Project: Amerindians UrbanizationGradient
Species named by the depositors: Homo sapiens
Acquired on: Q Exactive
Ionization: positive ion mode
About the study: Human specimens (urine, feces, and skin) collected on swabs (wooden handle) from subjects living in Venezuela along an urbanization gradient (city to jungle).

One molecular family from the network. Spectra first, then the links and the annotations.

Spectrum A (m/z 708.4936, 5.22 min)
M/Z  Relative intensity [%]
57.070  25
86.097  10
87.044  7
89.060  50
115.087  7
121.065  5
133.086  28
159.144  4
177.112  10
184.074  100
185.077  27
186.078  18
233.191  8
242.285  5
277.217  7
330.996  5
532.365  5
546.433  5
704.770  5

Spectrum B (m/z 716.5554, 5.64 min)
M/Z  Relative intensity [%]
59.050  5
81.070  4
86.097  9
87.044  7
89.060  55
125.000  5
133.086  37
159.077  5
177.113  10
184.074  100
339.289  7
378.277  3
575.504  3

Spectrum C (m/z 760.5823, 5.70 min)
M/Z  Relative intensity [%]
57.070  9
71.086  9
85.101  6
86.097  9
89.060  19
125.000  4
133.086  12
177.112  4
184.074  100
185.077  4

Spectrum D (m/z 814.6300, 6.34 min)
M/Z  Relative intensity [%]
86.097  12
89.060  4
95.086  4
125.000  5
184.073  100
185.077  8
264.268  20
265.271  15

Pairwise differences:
C - B: 44.027 (+C2H4O)
B - A: 8.062 (+H8)
D - C: 54.048 (+C4H6)

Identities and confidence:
B: Fragment formulas: 339.289 C21H39O3+, 184.074 C5H15NO4P+, 125.000 C2H6O4P+, 87.044 C4H7O2+, 86.097 C5H12N+, 59.050 C3H7O+. ether phosphatidylcholine; PC O-32:2; C40H78NO7P; [M+H]+.
C: Main product ions: 184.074 C5H15NO4P+, 86.097 C5H12N+, 85.101 C6H13+, 71.086 C5H11+, 57.070 C4H9+. Lipid: PC 34:1 (C42H82NO8P, [M+H]+). Only the total of carbons and double bonds is known.
A: Fragment formulas: 184.074 C5H15NO4P+, 86.097 C5H12N+, 57.070 C4H9+. [M+H]+ of PC O-32:6, C40H70NO7P (rule-based lipid annotation).
D: Fragments are those of a phosphatidylcholine. Mass fits PC 38:2, C46H88NO8P, as [M+H]+.
